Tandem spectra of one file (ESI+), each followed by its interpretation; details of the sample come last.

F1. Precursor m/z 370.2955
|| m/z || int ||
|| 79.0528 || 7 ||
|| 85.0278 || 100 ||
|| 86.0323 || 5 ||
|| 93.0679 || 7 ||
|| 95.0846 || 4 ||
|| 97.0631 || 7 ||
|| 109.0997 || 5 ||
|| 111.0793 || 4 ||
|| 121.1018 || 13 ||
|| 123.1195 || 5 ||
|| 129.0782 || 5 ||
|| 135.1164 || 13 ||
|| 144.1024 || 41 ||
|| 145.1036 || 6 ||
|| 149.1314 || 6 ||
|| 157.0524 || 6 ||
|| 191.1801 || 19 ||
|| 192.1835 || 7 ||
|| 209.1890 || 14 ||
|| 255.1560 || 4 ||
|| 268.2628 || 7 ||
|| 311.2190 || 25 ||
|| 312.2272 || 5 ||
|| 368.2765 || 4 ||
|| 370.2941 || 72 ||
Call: [M+H]+ of CAR 14:1, C21H39NO4 (rule-based lipid annotation). Retention 3.0 min.
Peak assignments: m/z 85.0278 C4H5O2+ | m/z 95.0846 C7H11+ | m/z 111.0793 C7H11O+ | m/z 121.1018 C9H13+ | m/z 135.1164 C10H15+ | m/z 144.1024 C7H14NO2+ | m/z 149.1314 C11H17+ | m/z 191.1801 C14H23+ | m/z 209.1890 C14H25O+ | m/z 268.2628 C17H34NO+ | m/z 370.2941 C21H40NO4+ (precursor)

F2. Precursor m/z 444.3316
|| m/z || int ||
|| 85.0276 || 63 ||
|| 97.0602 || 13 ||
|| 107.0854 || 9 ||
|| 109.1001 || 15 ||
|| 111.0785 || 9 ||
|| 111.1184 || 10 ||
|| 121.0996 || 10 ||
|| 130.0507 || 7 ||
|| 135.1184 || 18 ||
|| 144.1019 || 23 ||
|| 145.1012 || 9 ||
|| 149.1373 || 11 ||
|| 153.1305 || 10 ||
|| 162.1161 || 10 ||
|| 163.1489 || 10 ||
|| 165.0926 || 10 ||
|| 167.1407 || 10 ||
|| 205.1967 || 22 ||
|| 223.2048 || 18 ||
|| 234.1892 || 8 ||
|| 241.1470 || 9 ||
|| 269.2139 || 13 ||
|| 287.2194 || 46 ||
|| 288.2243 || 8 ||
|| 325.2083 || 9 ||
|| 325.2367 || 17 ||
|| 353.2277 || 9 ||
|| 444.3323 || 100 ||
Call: acylcarnitine; CAR 17:1;O2; C24H45NO6; [M+H]+. Retention 3.0 min.
Peak assignments: m/z 85.0276 C4H5O2+ | m/z 107.0854 C8H11+ | m/z 109.1001 C8H13+ | m/z 130.0507 C5H8NO3+ | m/z 144.1019 C7H14NO2+ | m/z 145.1012 C11H13+ | m/z 163.1489 C12H19+ | m/z 205.1967 C15H25+ | m/z 223.2048 C15H27O+ | m/z 287.2194 C16H31O4+ | m/z 325.2367 C19H33O4+ | m/z 444.3323 C24H46NO6+ (precursor)

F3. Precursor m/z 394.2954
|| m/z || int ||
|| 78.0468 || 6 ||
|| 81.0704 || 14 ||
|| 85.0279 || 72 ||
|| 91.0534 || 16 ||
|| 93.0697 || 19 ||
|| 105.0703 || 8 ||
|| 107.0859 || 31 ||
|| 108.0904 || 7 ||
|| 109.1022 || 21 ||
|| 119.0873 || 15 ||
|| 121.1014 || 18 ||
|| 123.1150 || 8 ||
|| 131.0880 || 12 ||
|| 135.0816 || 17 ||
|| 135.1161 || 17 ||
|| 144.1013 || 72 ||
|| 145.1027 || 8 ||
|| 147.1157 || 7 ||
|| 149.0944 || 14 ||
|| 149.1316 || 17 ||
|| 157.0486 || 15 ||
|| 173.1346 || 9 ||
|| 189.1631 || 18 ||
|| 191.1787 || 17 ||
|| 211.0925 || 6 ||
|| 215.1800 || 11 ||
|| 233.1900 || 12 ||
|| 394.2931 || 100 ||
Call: The ion is C23H40NO4+. Likely class: Fatty Acyls. Retention 3.1 min.
Peak assignments: m/z 81.0704 C6H9+ | m/z 85.0279 C4H5O2+ | m/z 91.0534 C7H7+ | m/z 93.0697 C7H9+ | m/z 105.0703 C8H9+ | m/z 107.0859 C8H11+ | m/z 109.1022 C8H13+ | m/z 121.1014 C9H13+ | m/z 135.0816 C9H11O+ | m/z 135.1161 C10H15+ | m/z 144.1013 C7H14NO2+ | m/z 147.1157 C11H15+ | m/z 149.1316 C11H17+ | m/z 157.0486 C7H9O4+ | m/z 189.1631 C14H21+ | m/z 191.1787 C14H23+ | m/z 215.1800 C16H23+ | m/z 233.1900 C16H25O+ | m/z 394.2931 C23H40NO4+ (precursor)

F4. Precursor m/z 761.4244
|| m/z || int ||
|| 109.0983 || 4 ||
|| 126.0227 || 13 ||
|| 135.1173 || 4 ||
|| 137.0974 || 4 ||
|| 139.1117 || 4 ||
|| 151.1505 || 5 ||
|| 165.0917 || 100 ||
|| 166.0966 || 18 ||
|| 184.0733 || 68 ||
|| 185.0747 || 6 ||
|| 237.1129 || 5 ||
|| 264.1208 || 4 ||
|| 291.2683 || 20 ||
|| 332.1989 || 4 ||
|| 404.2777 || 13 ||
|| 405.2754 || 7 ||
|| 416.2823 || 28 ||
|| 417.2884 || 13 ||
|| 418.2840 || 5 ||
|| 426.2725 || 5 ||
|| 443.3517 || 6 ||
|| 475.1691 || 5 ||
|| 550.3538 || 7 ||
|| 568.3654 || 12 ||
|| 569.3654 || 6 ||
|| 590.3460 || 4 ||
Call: No confident match or formula. Retention 3.2 min.

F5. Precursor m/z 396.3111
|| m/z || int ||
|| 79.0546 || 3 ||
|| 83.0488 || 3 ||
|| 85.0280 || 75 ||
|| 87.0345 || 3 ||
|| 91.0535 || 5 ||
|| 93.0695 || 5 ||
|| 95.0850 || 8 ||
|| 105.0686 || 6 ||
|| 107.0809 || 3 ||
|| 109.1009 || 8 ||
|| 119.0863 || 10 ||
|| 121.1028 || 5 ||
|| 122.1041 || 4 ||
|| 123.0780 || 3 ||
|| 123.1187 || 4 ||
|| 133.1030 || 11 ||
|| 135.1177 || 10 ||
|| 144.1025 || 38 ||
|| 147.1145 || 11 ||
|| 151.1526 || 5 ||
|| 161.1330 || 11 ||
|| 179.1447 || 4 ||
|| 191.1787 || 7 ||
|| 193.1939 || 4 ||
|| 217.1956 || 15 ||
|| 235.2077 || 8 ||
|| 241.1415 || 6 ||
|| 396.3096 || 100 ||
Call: Ion C23H42NO4+, likely [M]+ of C23H42NO4; structure open. Likely class: Fatty Acyls. Retention 3.2 min.
Peak assignments: m/z 79.0546 C6H7+ | m/z 83.0488 C5H7O+ | m/z 85.0280 C4H5O2+ | m/z 91.0535 C7H7+ | m/z 93.0695 C7H9+ | m/z 95.0850 C7H11+ | m/z 105.0686 C8H9+ | m/z 109.1009 C8H13+ | m/z 119.0863 C9H11+ | m/z 135.1177 C10H15+ | m/z 144.1025 C7H14NO2+ | m/z 161.1330 C12H17+ | m/z 191.1787 C14H23+ | m/z 193.1939 C14H25+ | m/z 217.1956 C16H25+ | m/z 241.1415 C13H21O4+ | m/z 396.3096 C23H42NO4+ (precursor)

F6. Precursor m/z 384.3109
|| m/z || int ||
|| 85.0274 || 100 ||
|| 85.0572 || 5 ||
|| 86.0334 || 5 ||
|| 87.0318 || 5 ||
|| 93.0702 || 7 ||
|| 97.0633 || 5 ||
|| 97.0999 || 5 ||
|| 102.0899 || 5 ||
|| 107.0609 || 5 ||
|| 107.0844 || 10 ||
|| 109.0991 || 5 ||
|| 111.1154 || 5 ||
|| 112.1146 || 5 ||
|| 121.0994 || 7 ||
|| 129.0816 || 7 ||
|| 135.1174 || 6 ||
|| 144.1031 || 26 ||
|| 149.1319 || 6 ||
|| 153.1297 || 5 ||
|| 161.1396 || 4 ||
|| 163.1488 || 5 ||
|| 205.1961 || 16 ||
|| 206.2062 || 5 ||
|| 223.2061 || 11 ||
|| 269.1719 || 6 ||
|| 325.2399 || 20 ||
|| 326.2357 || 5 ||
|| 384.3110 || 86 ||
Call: CAR 15:1, C22H41NO4, [M+H]+; acylcarnitine by its class-specific fragments. Retention 3.3 min.
Peak assignments: m/z 85.0274 C4H5O2+ | m/z 93.0702 C7H9+ | m/z 97.0999 C7H13+ | m/z 107.0844 C8H11+ | m/z 135.1174 C10H15+ | m/z 144.1031 C7H14NO2+ | m/z 149.1319 C11H17+ | m/z 163.1488 C12H19+ | m/z 205.1961 C15H25+ | m/z 223.2061 C15H27O+ | m/z 325.2399 C19H33O4+ (C3H9N lost) | m/z 384.3110 C22H42NO4+ (precursor)

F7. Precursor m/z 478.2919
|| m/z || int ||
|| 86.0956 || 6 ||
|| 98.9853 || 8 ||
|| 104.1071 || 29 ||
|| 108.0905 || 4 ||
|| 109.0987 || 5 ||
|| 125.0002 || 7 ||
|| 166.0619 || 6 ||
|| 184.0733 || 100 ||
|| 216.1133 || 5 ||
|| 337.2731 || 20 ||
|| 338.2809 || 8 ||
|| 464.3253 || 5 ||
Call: The ion is C23H45NO7P+. Likely class: Glycerophospholipids. Retention 3.3 min.
Peak assignments: m/z 86.0956 C5H12N+ | m/z 98.9853 H4O4P+ | m/z 104.1071 C5H14NO+ | m/z 125.0002 C2H6O4P+ | m/z 166.0619 C5H13NO3P+ | m/z 184.0733 C5H15NO4P+ | m/z 337.2731 C21H37O3+ | m/z 338.2809 C17H41NO3P+

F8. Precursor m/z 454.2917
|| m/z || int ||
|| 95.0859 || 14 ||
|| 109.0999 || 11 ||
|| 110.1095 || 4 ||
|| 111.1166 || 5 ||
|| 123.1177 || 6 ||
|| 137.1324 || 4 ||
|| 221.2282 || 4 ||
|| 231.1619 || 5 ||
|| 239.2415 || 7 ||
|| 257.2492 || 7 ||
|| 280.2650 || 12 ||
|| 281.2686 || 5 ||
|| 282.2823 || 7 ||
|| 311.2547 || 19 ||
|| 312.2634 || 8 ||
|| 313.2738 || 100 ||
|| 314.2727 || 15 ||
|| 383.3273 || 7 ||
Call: Lipid: LPE 16:0 (C21H44NO7P, [M+H]+). Retention 3.4 min.
Peak assignments: m/z 95.0859 C7H11+ | m/z 111.1166 C8H15+ | m/z 123.1177 C9H15+ | m/z 137.1324 C10H17+ | m/z 257.2492 C16H33O2+ | m/z 280.2650 C18H34NO+ | m/z 313.2738 C19H37O3+

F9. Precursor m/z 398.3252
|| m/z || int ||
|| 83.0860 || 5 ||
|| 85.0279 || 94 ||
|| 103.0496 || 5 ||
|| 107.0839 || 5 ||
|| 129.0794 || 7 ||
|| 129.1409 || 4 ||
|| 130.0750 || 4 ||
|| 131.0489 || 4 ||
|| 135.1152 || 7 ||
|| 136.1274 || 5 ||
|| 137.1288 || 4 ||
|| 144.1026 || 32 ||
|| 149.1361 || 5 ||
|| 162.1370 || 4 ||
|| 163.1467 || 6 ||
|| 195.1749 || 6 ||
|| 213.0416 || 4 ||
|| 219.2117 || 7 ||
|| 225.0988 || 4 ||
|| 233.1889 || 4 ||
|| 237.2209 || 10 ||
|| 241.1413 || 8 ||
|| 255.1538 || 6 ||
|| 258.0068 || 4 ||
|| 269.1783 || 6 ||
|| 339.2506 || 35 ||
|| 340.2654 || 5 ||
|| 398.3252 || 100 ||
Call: Level 3: CAR 16:1 | C23H43NO4 | [M+H]+. Retention 3.5 min.
Peak assignments: m/z 83.0860 C6H11+ | m/z 85.0279 C4H5O2+ | m/z 131.0489 C9H7O+ | m/z 144.1026 C7H14NO2+ | m/z 195.1749 C13H23O+ | m/z 219.2117 C16H27+ | m/z 237.2209 C16H29O+ | m/z 339.2506 C20H35O4+ (C3H9N lost) | m/z 398.3252 C23H44NO4+ (precursor)

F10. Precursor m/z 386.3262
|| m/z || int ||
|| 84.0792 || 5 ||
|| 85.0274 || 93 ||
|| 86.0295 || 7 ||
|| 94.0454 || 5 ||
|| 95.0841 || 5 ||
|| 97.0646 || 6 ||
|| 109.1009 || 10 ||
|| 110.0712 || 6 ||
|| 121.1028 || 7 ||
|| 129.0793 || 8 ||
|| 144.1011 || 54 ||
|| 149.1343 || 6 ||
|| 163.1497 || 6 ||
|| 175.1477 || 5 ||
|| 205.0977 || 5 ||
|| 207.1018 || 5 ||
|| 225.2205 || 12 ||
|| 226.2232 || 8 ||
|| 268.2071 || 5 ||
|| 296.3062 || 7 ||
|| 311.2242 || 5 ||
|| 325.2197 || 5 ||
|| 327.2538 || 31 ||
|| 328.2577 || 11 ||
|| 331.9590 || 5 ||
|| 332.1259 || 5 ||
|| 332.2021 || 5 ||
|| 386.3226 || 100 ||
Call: acylcarnitine; CAR 15:0; C22H43NO4; [M+H]+. Retention 3.6 min.
Peak assignments: m/z 85.0274 C4H5O2+ | m/z 97.0646 C6H9O+ | m/z 109.1009 C8H13+ | m/z 144.1011 C7H14NO2+ | m/z 175.1477 C13H19+ | m/z 225.2205 C15H29O+ | m/z 327.2538 C19H35O4+ (C3H9N lost) | m/z 386.3226 C22H44NO4+ (precursor)

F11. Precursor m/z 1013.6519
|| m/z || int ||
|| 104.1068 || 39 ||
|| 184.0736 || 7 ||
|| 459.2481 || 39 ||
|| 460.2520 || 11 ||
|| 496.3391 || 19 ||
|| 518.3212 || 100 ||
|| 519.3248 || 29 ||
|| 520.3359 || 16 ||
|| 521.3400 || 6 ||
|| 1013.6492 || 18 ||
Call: The ion is C48H100N2NaO14P2+. Likely class: Glycerophospholipids. Retention 3.6 min.
Peak assignments: m/z 104.1068 C5H14NO+ | m/z 1013.6492 C48H100N2NaO14P2+ (precursor)

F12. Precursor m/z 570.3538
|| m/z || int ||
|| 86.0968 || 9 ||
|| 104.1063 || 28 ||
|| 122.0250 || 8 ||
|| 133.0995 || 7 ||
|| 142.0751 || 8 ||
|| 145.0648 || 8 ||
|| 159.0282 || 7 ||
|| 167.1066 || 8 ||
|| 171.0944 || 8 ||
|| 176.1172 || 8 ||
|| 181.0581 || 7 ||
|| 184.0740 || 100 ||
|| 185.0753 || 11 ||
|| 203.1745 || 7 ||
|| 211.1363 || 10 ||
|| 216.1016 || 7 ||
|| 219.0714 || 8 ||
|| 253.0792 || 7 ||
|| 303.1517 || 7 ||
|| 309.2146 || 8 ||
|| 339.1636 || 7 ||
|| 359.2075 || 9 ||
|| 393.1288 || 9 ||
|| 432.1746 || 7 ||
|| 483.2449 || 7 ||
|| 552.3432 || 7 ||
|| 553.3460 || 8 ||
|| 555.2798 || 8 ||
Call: Fragments are those of a lysophosphatidylcholine. Mass fits LPC 22:5, C30H52NO7P, as [M+H]+. Retention 3.6 min.
Peak assignments: m/z 86.0968 C5H12N+ | m/z 104.1063 C5H14NO+ | m/z 145.0648 C10H9O+ | m/z 167.1066 C10H15O2+ | m/z 184.0740 C5H15NO4P+ | m/z 216.1016 C13H14NO2+ | m/z 552.3432 C30H51NO6P+ (H2O lost)

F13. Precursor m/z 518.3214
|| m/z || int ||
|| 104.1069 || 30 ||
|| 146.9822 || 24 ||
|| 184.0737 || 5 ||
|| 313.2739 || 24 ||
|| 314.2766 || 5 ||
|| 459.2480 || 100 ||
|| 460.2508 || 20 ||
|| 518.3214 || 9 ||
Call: Tentative: LPC 16:0 (C24H50NO7P, [M+Na]+). Belongs to lysophosphatidylcholine. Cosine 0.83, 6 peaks. Co-elutes with F11, which gives this ion as a fragment: possibly formed in the source. Retention 3.6 min.
Peak assignments: m/z 104.1069 C5H14NO+ | m/z 146.9822 C2H5NaO4P+ | m/z 313.2739 C19H37O3+ | m/z 459.2480 C21H41NaO7P+ (C3H9N lost) | m/z 518.3214 C24H50NNaO7P+ (precursor)

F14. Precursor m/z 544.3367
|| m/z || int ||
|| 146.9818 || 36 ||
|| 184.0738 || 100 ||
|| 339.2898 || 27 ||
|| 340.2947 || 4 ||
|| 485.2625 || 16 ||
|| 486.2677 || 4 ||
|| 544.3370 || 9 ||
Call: The ion is C26H52NNaO7P+. Likely class: Glycerophospholipids. Retention 3.7 min.
Peak assignments: m/z 146.9818 C2H5NaO4P+ | m/z 339.2898 C21H39O3+ | m/z 485.2625 C23H43NaO7P+ (C3H9N lost) | m/z 544.3370 C26H52NNaO7P+ (precursor)

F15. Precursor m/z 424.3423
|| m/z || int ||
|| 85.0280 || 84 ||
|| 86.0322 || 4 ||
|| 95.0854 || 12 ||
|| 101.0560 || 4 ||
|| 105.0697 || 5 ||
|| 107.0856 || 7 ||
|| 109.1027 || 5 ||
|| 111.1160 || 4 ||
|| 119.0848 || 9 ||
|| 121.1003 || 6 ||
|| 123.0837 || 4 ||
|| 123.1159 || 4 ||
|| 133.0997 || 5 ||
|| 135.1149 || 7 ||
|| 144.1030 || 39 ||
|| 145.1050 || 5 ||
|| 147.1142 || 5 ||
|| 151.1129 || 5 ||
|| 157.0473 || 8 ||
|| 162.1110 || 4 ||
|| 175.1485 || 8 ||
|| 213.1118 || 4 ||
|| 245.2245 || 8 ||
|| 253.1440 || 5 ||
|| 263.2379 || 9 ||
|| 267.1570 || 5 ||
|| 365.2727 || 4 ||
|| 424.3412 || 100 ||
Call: Lipid: CAR 18:2 (C25H45NO4, [M+H]+). Retention 3.7 min.
Peak assignments: m/z 85.0280 C4H5O2+ | m/z 95.0854 C7H11+ | m/z 105.0697 C8H9+ | m/z 107.0856 C8H11+ | m/z 111.1160 C8H15+ | m/z 119.0848 C9H11+ | m/z 121.1003 C9H13+ | m/z 123.1159 C9H15+ | m/z 144.1030 C7H14NO2+ | m/z 151.1129 C10H15O+ | m/z 175.1485 C13H19+ | m/z 213.1118 C11H17O4+ | m/z 245.2245 C18H29+ | m/z 253.1440 C14H21O4+ | m/z 263.2379 C18H31O+ | m/z 267.1570 C15H23O4+ | m/z 424.3412 C25H46NO4+ (precursor)

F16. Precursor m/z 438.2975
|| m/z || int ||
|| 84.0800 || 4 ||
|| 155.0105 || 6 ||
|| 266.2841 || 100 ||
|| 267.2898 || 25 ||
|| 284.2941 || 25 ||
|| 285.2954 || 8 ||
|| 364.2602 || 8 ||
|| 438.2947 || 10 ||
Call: [M+H]+ of C21H44NO6P. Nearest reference: LPE O-16:1; the fit is partial. (ether lysophosphatidylethanolamine). Retention 3.7 min.
Peak assignments: m/z 84.0800 C5H10N+ | m/z 155.0105 C3H8O5P+ | m/z 266.2841 C18H36N+ | m/z 284.2941 C18H38NO+ | m/z 364.2602 C18H39NO4P+ (C3H6O2 lost) | m/z 438.2947 C21H45NO6P+ (precursor)

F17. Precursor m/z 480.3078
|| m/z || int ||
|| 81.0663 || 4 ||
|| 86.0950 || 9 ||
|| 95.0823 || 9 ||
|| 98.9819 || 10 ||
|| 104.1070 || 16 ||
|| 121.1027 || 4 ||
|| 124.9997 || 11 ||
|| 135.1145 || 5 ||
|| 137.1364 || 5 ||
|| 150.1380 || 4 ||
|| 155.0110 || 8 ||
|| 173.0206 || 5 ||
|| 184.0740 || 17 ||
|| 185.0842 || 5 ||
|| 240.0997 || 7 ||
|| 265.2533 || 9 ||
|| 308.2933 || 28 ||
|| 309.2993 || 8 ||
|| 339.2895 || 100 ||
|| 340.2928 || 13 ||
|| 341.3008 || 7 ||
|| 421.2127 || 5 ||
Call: The ion is C23H47NO7P+. Likely class: Glycerophospholipids. Retention 3.7 min.
Peak assignments: m/z 104.1070 C5H14NO+ | m/z 124.9997 C2H6O4P+ | m/z 155.0110 C3H8O5P+ | m/z 173.0206 C3H10O6P+ | m/z 184.0740 C5H15NO4P+ | m/z 240.0997 C8H19NO5P+ | m/z 265.2533 C18H33O+ | m/z 308.2933 C20H38NO+ | m/z 339.2895 C21H39O3+

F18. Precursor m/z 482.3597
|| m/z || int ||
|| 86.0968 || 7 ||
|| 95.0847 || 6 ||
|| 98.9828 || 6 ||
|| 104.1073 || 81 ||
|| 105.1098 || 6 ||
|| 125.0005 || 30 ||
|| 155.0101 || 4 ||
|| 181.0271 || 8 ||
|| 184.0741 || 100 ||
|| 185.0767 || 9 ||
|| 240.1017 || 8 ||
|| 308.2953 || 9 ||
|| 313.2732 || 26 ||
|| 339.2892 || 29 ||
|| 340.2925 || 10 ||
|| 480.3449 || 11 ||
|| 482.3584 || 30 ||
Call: Level 3: C24H52NO6P | [M+H]+ | LPC O-16:0 or isomer. Class: ether lysophosphatidylcholine. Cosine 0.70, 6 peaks. Retention 3.8 min.
Peak assignments: m/z 86.0968 C5H12N+ | m/z 104.1073 C5H14NO+ | m/z 125.0005 C2H6O4P+ | m/z 184.0741 C5H15NO4P+ | m/z 482.3584 C24H53NO6P+ (precursor)

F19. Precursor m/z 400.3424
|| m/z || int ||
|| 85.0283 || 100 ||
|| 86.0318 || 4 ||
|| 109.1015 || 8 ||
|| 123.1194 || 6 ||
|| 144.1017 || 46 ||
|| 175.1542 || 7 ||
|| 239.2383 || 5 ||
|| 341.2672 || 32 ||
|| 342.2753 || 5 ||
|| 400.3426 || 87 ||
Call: CAR 16:0, C23H45NO4, [M+H]+; acylcarnitine by its class-specific fragments. Retention 3.9 min.
Peak assignments: m/z 85.0283 C4H5O2+ | m/z 109.1015 C8H13+ | m/z 144.1017 C7H14NO2+ | m/z 239.2383 C16H31O+ | m/z 341.2672 C20H37O4+ (C3H9N lost) | m/z 400.3426 C23H46NO4+ (precursor)

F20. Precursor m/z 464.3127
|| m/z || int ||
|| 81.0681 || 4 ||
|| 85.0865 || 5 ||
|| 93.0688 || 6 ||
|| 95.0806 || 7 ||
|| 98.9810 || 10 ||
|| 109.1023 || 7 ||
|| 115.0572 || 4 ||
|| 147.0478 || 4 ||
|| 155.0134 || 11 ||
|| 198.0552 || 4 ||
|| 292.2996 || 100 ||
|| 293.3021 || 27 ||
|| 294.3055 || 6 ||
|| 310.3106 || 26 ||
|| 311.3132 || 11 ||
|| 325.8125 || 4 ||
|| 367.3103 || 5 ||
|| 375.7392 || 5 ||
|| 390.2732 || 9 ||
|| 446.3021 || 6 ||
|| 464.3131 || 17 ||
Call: Ion C23H47NO6P+, likely [M+H]+ of C23H46NO6P; structure open. Likely class: Glycerophospholipids. Retention 3.9 min.
Peak assignments: m/z 93.0688 C7H9+ | m/z 109.1023 C8H13+ | m/z 292.2996 C20H38N+ | m/z 310.3106 C20H40NO+ | m/z 446.3021 C23H45NO5P+ (H2O lost) | m/z 464.3131 C23H47NO6P+ (precursor)
Ranked candidates for C23H46NO6P [M+H]+: CCCCCC=CCC=CCCCCCCCCNCCOP(=O)(O)OCC(O)CO (in silico) (14%) | other (86%)

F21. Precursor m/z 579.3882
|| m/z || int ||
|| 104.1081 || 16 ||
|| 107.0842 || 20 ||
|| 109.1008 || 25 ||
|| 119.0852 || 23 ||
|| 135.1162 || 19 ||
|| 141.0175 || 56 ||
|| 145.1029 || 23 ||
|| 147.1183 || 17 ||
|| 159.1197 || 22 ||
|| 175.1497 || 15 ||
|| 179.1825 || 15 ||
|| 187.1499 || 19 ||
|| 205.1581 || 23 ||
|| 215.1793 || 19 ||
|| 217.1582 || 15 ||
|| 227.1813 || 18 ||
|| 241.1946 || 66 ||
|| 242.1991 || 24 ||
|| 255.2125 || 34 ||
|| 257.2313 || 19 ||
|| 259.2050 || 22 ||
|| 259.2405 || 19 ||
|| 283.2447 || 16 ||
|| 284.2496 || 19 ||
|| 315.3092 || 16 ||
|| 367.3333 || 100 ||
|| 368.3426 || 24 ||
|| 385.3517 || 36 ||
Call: The ion is C33H55O8+. Likely class: Steroids and steroid derivatives. Retention 4.0 min.
Peak assignments: m/z 107.0842 C8H11+ | m/z 109.1008 C8H13+ | m/z 119.0852 C9H11+ | m/z 135.1162 C10H15+ | m/z 141.0175 C6H5O4+ | m/z 205.1581 C14H21O+ | m/z 215.1793 C16H23+ | m/z 217.1582 C15H21O+ | m/z 241.1946 C18H25+ | m/z 255.2125 C19H27+ | m/z 259.2050 C18H27O+ | m/z 259.2405 C19H31+ | m/z 367.3333 C27H43+

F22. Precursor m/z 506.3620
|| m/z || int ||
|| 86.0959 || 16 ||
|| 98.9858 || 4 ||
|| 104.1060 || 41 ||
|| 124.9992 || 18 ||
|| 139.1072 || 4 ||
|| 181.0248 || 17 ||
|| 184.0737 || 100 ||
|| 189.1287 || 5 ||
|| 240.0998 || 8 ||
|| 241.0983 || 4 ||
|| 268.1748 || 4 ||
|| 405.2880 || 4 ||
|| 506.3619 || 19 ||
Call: Lipid LPC O-18:2 (C26H52NO6P, [M+H]+); chains and positions are not fixed. Retention 4.0 min.
Peak assignments: m/z 86.0959 C5H12N+ | m/z 104.1060 C5H14NO+ | m/z 124.9992 C2H6O4P+ | m/z 181.0248 C5H10O5P+ | m/z 184.0737 C5H15NO4P+ | m/z 189.1287 C13H17O+ | m/z 240.0998 C8H19NO5P+ | m/z 241.0983 C12H18O3P+ | m/z 506.3619 C26H53NO6P+ (precursor)

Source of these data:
Sample origin: Mus musculus
MS platform: impact
Genotype: ApoE knockout
Material: feces
Title: ApoE-Knockout Mice Hypoxia Antibiotics
Accession: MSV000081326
